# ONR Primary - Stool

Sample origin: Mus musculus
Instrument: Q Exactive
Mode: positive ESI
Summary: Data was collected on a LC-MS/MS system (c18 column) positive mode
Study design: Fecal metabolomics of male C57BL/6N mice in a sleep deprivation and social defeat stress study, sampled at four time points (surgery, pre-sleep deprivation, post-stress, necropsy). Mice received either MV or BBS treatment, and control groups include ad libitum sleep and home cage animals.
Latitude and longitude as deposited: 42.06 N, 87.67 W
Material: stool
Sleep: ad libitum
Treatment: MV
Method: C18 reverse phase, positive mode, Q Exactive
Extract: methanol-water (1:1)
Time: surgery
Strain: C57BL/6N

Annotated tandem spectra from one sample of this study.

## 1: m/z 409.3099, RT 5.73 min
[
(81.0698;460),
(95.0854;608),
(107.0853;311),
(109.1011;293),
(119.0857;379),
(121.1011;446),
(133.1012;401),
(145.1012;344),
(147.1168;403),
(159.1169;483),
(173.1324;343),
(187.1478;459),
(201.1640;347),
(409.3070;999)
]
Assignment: Unassigned.

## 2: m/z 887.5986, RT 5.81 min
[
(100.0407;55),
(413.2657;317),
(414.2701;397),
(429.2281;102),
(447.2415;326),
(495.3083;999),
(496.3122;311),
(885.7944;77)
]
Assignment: Unknown.

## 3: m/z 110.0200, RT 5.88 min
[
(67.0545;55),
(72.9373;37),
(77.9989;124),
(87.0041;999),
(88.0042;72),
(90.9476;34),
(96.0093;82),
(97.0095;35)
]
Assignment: Not annotated.

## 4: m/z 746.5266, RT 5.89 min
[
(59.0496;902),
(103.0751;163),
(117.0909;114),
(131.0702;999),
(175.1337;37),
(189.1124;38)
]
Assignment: Likely formula C36H72O14 ([M+NH4]+, ion C36H76NO14+). Confidence 0.94.
Assigned peaks: 59.0496 = C3H7O+ | 103.0751 = C5H11O2+ | 117.0909 = C6H13O2+ | 131.0702 = C6H11O3+
Ranked candidates for C36H72O14 [M+NH4]+: 0.16 CC(O)COC(C)COC(C)COC(C)COC(C)COC(C)COC(C)COC(C)COC(C)COC(C)COC(C)COCCC(=O)O | 0.84 other

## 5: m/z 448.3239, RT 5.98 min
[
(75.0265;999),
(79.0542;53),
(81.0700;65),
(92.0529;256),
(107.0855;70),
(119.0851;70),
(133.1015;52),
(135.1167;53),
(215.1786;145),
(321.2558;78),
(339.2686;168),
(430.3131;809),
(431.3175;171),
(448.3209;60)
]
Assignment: Tentative composition C27H46NO2S+. Confidence 0.58.
Assigned peaks: 75.0265 = C3H7S+ | 79.0542 = C6H7+ | 81.0700 = C6H9+ | 92.0529 = C3H10NS+ | 107.0855 = C8H11+ | 119.0851 = C9H11+ | 133.1015 = C10H13+ | 135.1167 = C10H15+ | 215.1786 = C16H23+ | 339.2686 = C24H35O+ | 430.3131 = C27H44NOS+ (loss of H2O) | 448.3209 = precursor
Ranked candidates for C27H47NO3S [M+H-H2O]+: 0.41 CSCCNC(=O)CCC(C)C1CCC2C3C(O)CC4CC(O)CCC4(C)C3CCC12C | 0.05 CSCCNC(=O)CCC(C)C1CCC2C3CCC4CC(O)CCC4(C)C3CC(O)C12C | 0.54 other

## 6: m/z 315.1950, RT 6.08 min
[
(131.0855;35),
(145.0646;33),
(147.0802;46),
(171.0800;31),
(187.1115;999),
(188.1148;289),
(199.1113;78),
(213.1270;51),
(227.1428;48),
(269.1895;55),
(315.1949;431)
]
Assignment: 1,4a-dimethyl-9-oxo-7-propan-2-yl-3,4,10,10a-tetrahydro-2H-phenanthrene-1-carboxylic acid, C20H26O3, [M+H]+, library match (level 2). SMILES CC(C)c1ccc2c(c1)C(=O)CC1C(C)(C(=O)O)CCCC21C.
Assigned peaks: 131.0855 = C10H11+ | 145.0646 = C10H9O+ | 147.0802 = C10H11O+ | 171.0800 = C12H11O+ | 187.1115 = C13H15O+ | 199.1113 = C14H15O+ | 213.1270 = C15H17O+ | 227.1428 = C16H19O+ (loss of C4H8O2) | 269.1895 = C19H25O+ (loss of CH2O2) | 315.1949 = precursor

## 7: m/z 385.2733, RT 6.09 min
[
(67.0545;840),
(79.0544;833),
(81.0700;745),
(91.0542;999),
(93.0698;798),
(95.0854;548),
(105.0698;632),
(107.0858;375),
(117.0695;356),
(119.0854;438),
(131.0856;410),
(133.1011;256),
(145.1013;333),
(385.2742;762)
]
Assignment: Composition C25H37O3+; not identified further. Confidence 0.99.
Assigned peaks: 67.0545 = C5H7+ | 79.0544 = C6H7+ | 81.0700 = C6H9+ | 91.0542 = C7H7+ | 93.0698 = C7H9+ | 95.0854 = C7H11+ | 105.0698 = C8H9+ | 107.0858 = C8H11+ | 117.0695 = C9H9+ | 119.0854 = C9H11+ | 131.0856 = C10H11+ | 133.1011 = C10H13+ | 145.1013 = C11H13+ | 385.2742 = precursor

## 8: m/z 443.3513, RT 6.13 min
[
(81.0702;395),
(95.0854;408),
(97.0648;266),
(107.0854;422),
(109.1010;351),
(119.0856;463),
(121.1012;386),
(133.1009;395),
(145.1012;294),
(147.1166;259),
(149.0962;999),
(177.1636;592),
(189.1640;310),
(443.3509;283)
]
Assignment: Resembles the [M+H]+ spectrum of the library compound (CC(=CCCC(C)C1CCC2(C)C3=CCC4C(C)(C)C(=O)CCC4(C)C3CCC12C)C(=O)O, m/z 455.3520); the precursor differs by -C. That gives C29H46O3 ([M+H]+). Treat the relationship as a lead only.
Assigned peaks: 81.0702 = C6H9+ | 95.0854 = C7H11+ | 107.0854 = C8H11+ | 109.1010 = C8H13+ | 119.0856 = C9H11+ | 121.1012 = C9H13+ | 133.1009 = C10H13+ | 145.1012 = C11H13+ | 147.1166 = C11H15+ | 149.0962 = C10H13O+ | 177.1636 = C13H21+ | 189.1640 = C14H21+ | 443.3509 = precursor

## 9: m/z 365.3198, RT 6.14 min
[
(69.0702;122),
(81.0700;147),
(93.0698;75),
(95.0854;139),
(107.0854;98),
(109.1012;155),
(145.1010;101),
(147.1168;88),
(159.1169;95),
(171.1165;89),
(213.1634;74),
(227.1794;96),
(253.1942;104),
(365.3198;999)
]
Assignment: Composition C27H41+; not identified further. Confidence 0.99.
Assigned peaks: 69.0702 = C5H9+ | 81.0700 = C6H9+ | 93.0698 = C7H9+ | 95.0854 = C7H11+ | 107.0854 = C8H11+ | 109.1012 = C8H13+ | 145.1010 = C11H13+ | 147.1168 = C11H15+ | 159.1169 = C12H15+ | 171.1165 = C13H15+ | 213.1634 = C16H21+ | 227.1794 = C17H23+ | 253.1942 = C19H25+ | 365.3198 = precursor

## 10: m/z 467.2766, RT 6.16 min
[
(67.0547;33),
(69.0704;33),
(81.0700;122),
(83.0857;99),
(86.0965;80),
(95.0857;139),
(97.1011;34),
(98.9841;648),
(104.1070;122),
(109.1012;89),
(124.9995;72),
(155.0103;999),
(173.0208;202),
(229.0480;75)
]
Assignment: Composition C22H44O8P+; not identified further. Confidence 0.99.
Assigned peaks: 81.0700 = C6H9+ | 83.0857 = C6H11+ | 95.0857 = C7H11+ | 98.9841 = H4O4P+ | 109.1012 = C8H13+ | 124.9995 = C2H6O4P+ | 155.0103 = C3H8O5P+ | 173.0208 = C3H10O6P+

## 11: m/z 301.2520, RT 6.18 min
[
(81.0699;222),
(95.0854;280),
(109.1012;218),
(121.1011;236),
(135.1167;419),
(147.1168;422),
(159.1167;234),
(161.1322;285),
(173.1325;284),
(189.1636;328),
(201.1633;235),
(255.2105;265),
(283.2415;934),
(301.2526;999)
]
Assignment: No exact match. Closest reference: Androsterone, CC12CCC3C(CCC4CC(O)CCC43C)C1CCC2=O ([M+H-H2O]+ 273.2213), shifted by +28.0313 (+C2H4). Ion formula C21H33O+. The link is tentative.
Assigned peaks: 81.0699 = C6H9+ | 95.0854 = C7H11+ | 109.1012 = C8H13+ | 121.1011 = C9H13+ | 135.1167 = C10H15+ | 147.1168 = C11H15+ | 159.1167 = C12H15+ | 161.1322 = C12H17+ | 173.1325 = C13H17+ | 189.1636 = C14H21+ | 201.1633 = C15H21+ | 255.2105 = C19H27+ (loss of C2H6O) | 283.2415 = C21H31+ (loss of H2O) | 301.2526 = precursor

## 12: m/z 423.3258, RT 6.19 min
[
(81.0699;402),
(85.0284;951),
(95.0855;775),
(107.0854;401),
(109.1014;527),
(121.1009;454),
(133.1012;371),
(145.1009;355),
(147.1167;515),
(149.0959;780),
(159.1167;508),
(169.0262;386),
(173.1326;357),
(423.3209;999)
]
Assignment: Unassigned.

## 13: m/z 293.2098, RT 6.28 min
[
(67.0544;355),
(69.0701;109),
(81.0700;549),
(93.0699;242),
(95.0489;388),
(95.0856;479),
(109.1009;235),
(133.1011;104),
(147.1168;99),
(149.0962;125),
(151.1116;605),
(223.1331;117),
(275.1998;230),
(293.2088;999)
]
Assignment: No annotation.

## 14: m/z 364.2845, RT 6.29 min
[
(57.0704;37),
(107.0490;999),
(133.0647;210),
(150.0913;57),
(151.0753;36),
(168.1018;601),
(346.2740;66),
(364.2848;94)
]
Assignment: Likely formula C22H37NO3 ([M+H]+, ion C22H38NO3+). Confidence 0.99.
Assigned peaks: 107.0490 = C7H7O+ | 133.0647 = C9H9O+ | 150.0913 = C9H12NO+ | 168.1018 = C9H14NO2+ | 346.2740 = C22H36NO2+ (loss of H2O) | 364.2848 = precursor
Ranked candidates for C22H37NO3 [M+H]+: 0.23 CCCCCCCCCCCCC(=O)NC(CO)Cc1ccc(O)cc1 (in silico) | 0.77 other

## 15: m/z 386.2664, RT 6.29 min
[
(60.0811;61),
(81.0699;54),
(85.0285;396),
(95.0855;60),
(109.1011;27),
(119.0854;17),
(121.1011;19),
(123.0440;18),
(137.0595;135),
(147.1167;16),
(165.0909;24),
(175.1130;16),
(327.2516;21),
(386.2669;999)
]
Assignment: Likely formula C22H37NO3 ([M+Na]+, ion C22H37NNaO3+). This ion alone may not settle the call. Confidence 0.92.
Assigned peaks: 60.0811 = C3H10N+ | 81.0699 = C6H9+ | 85.0285 = C4H5O2+ | 95.0855 = C7H11+ | 109.1011 = C8H13+ | 119.0854 = C9H11+ | 121.1011 = C9H13+ | 123.0440 = C7H7O2+ | 137.0595 = C8H9O2+ | 147.1167 = C11H15+ | 165.0909 = C10H13O2+ | 386.2669 = precursor

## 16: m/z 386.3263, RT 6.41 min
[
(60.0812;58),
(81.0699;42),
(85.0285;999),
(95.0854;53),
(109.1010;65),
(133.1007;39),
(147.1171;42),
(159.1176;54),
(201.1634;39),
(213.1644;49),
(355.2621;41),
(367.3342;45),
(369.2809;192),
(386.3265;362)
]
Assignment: Composition C22H44NO4+; not identified further. Confidence 0.94.
Assigned peaks: 60.0812 = C3H10N+ | 81.0699 = C6H9+ | 85.0285 = C4H5O2+ | 95.0854 = C7H11+ | 109.1010 = C8H13+ | 147.1171 = C11H15+ | 159.1176 = C12H15+ | 386.3265 = precursor

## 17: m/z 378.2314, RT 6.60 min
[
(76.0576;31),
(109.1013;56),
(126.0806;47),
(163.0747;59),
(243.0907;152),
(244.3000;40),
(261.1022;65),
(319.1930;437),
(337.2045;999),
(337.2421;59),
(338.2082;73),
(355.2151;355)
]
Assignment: Unassigned.

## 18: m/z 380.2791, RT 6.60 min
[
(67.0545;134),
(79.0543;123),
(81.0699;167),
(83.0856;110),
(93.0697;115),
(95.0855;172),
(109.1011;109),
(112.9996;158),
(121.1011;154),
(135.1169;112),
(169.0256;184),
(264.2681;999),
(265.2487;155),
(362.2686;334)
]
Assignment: Composition C22H38NO4+; not identified further. Confidence 0.98.
Assigned peaks: 67.0545 = C5H7+ | 79.0543 = C6H7+ | 81.0699 = C6H9+ | 83.0856 = C6H11+ | 93.0697 = C7H9+ | 95.0855 = C7H11+ | 109.1011 = C8H13+ | 121.1011 = C9H13+ | 135.1169 = C10H15+ | 264.2681 = C18H34N+ | 362.2686 = C22H36NO3+ (loss of H2O)

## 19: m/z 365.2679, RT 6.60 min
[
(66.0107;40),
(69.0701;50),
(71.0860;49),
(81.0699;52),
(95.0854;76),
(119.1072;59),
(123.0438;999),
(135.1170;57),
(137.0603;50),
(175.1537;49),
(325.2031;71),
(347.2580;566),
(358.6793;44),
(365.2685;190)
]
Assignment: Composition C22H37O4+; not identified further. Confidence 0.99.
Assigned peaks: 69.0701 = C5H9+ | 71.0860 = C5H11+ | 81.0699 = C6H9+ | 95.0854 = C7H11+ | 119.1072 = C6H15O2+ | 123.0438 = C7H7O2+ | 135.1170 = C10H15+ | 137.0603 = C8H9O2+ | 347.2580 = C22H35O3+ (loss of H2O) | 365.2685 = precursor

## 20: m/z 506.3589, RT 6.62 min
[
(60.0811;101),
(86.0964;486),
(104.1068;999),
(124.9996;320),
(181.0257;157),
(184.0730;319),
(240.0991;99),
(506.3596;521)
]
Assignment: Likely formula C26H52NO6P ([M+H]+, ion C26H53NO6P+). Confidence 0.94.
Assigned peaks: 60.0811 = C3H10N+ | 86.0964 = C5H12N+ | 104.1068 = C5H14NO+ | 124.9996 = C2H6O4P+ | 181.0257 = C5H10O5P+ | 184.0730 = C5H15NO4P+ | 240.0991 = C8H19NO5P+ | 506.3596 = precursor

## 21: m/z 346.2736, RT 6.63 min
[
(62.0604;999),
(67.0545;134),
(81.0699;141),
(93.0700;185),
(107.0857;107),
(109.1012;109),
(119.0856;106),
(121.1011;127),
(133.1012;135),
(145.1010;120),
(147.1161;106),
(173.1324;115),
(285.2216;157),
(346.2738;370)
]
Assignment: N-acylethanolamine; NAE 20:5; C22H35NO2; [M+H]+.
Assigned peaks: 62.0604 = C2H8NO+ | 67.0545 = C5H7+ | 81.0699 = C6H9+ | 93.0700 = C7H9+ | 107.0857 = C8H11+ | 109.1012 = C8H13+ | 119.0856 = C9H11+ | 121.1011 = C9H13+ | 133.1012 = C10H13+ | 145.1010 = C11H13+ | 147.1161 = C11H15+ | 173.1324 = C13H17+ | 285.2216 = C20H29O+ (loss of C2H7NO) | 346.2738 = precursor

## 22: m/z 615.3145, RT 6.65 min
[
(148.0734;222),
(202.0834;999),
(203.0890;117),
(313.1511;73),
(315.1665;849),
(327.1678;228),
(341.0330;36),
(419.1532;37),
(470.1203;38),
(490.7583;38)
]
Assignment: Likely formula C33H44N4O6 ([M+Na]+, ion C33H44N4NaO6+). Confidence 0.96.
Assigned peaks: 148.0734 = C7H11NNaO+ | 202.0834 = C10H13NNaO2+ | 327.1678 = C17H24N2NaO3+
Ranked candidates for C33H44N4O6 [M+Na]+: 0.14 C=CC1=C(C)C(Cc2[nH]c(CC3=C(CCC(=O)O)C(C)C(=CC4NC(=O)C(C)C4CC)N3)c(CCC(=O)O)c2C)NC1=O | 0.86 other

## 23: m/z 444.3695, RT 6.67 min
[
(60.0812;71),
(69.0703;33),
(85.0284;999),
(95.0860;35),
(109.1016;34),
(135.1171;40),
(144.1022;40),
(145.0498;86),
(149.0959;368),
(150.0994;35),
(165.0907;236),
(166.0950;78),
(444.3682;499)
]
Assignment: Fragments are those of a acylcarnitine. Mass fits CAR 18:0;O, C25H49NO5, as [M+H]+.
Assigned peaks: 60.0812 = C3H10N+ | 85.0284 = C4H5O2+ | 144.1022 = C7H14NO2+ | 145.0498 = C6H9O4+ | 149.0959 = C10H13O+ | 165.0907 = C10H13O2+ | 444.3682 = precursor

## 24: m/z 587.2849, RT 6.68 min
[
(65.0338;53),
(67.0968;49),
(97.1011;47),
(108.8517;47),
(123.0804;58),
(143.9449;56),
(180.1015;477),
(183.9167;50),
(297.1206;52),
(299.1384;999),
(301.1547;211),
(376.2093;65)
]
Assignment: Likely formula C33H38N4O6 ([M+H]+, ion C33H39N4O6+). Class: Tetrapyrroles and derivatives. Confidence 0.94.
Assigned peaks: 97.1011 = C7H13+ | 123.0804 = C8H11O+ | 180.1015 = C10H14NO2+ | 299.1384 = C17H19N2O3+ | 301.1547 = C17H21N2O3+
Ranked candidates for C33H38N4O6 [M+H]+: 0.44 C=CC1=C(C)C(=Cc2[nH]c(Cc3[nH]c(CC4NC(=O)C(C)=C4C=C)c(C)c3CCC(=O)O)c(CCC(=O)O)c2C)NC1=O | 0.56 other

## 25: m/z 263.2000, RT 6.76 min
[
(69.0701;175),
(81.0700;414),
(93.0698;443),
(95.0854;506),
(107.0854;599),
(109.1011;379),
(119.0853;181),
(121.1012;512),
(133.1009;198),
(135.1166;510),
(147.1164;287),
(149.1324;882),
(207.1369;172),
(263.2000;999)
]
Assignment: Composition C17H27O2+; not identified further. Confidence 1.00.
Assigned peaks: 69.0701 = C5H9+ | 81.0700 = C6H9+ | 93.0698 = C7H9+ | 95.0854 = C7H11+ | 107.0854 = C8H11+ | 109.1011 = C8H13+ | 119.0853 = C9H11+ | 121.1012 = C9H13+ | 133.1009 = C10H13+ | 135.1166 = C10H15+ | 147.1164 = C11H15+ | 149.1324 = C11H17+ | 207.1369 = C13H19O2+ (loss of C4H8) | 263.2000 = precursor

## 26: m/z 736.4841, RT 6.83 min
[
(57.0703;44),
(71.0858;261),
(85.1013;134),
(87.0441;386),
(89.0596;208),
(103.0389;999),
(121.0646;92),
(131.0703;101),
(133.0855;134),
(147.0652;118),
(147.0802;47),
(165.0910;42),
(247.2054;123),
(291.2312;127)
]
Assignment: Likely formula C37H66O13 ([M+NH4]+, ion C37H70NO13+). Confidence 1.00.
Assigned peaks: 57.0703 = C4H9+ | 71.0858 = C5H11+ | 85.1013 = C6H13+ | 87.0441 = C4H7O2+ | 89.0596 = C4H9O2+ | 103.0389 = C4H7O3+ | 121.0646 = C8H9O+ | 131.0703 = C6H11O3+ | 133.0855 = C6H13O3+ | 147.0652 = C6H11O4+ | 147.0802 = C10H11O+ | 165.0910 = C10H13O2+ | 247.2054 = C17H27O+ | 291.2312 = C19H31O2+
Ranked candidates for C37H66O13 [M+NH4]+: 0.45 CCCCCCCCCc1ccc(OCCOCCOCCOCCOCCOCCOCCOCCOCCOCCOCC(=O)O)cc1 | 0.07 CCC(C)CCC(CC)c1ccc(OCCOCCOCCOCCOCCOCCOCCOCCOCCOCCOCC(=O)O)cc1 | 0.48 other

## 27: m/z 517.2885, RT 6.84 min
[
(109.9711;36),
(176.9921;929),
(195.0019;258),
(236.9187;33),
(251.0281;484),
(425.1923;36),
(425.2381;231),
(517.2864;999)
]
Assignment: No confident match or formula.

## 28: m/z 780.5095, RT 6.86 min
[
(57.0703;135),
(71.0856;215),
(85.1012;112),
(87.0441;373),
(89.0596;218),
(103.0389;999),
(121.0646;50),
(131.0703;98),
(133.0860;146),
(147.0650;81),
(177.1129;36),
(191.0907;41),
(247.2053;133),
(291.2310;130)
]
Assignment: Likely formula C39H70O14 ([M+NH4]+, ion C39H74NO14+). Confidence 0.99.
Assigned peaks: 57.0703 = C4H9+ | 71.0856 = C5H11+ | 85.1012 = C6H13+ | 87.0441 = C4H7O2+ | 89.0596 = C4H9O2+ | 103.0389 = C4H7O3+ | 121.0646 = C8H9O+ | 131.0703 = C6H11O3+ | 133.0860 = C6H13O3+ | 147.0650 = C6H11O4+ | 191.0907 = C8H15O5+ | 247.2053 = C17H27O+ | 291.2310 = C19H31O2+
Ranked candidates for C39H70O14 [M+NH4]+: 0.43 CCCCCCCCCc1ccc(OCCOCCOCCOCCOCCOCCOCCOCCOCCOCCOCCOCC(=O)O)cc1 | 0.06 CCC(C)CCC(CC)c1ccc(OCCOCCOCCOCCOCCOCCOCCOCCOCCOCCOCCOCC(=O)O)cc1 | 0.51 other

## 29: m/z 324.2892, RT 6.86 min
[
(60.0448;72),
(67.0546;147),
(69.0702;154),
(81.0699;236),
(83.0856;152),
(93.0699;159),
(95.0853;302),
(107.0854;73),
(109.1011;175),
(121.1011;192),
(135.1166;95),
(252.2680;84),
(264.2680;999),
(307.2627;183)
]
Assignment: Composition C20H38NO2+; not identified further. Confidence 1.00.
Assigned peaks: 60.0448 = C2H6NO+ | 67.0546 = C5H7+ | 69.0702 = C5H9+ | 81.0699 = C6H9+ | 83.0856 = C6H11+ | 93.0699 = C7H9+ | 95.0853 = C7H11+ | 107.0854 = C8H11+ | 109.1011 = C8H13+ | 121.1011 = C9H13+ | 135.1166 = C10H15+ | 252.2680 = C17H34N+ (loss of C3H4O2) | 264.2680 = C18H34N+ (loss of C2H4O2) | 307.2627 = C20H35O2+ (loss of NH3)

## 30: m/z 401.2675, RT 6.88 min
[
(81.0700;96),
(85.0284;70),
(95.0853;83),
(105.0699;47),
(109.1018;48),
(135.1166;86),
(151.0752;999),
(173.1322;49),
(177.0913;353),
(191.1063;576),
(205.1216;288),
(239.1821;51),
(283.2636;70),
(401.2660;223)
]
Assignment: Likely formula C25H36O4 ([M+H]+, ion C25H37O4+). Class: Prenol lipids. Confidence 0.93.
Assigned peaks: 81.0700 = C6H9+ | 85.0284 = C4H5O2+ | 95.0853 = C7H11+ | 105.0699 = C8H9+ | 109.1018 = C8H13+ | 135.1166 = C10H15+ | 151.0752 = C9H11O2+ | 173.1322 = C13H17+ | 177.0913 = C11H13O2+ | 191.1063 = C12H15O2+ | 205.1216 = C13H17O2+ | 401.2660 = precursor
Ranked candidates for C25H36O4 [M+H]+: 0.51 11'-carboxy-gamma-tocotrienol, CC(=CCCC1(C)CCc2cc(O)c(C)c(C)c2O1)CCC=C(C)CCC(=O)O | 0.08 CCCOC(=O)C(C)=CCCC(C)=CCCC1(C)CCc2cc(O)cc(C)c2O1 | 0.41 other
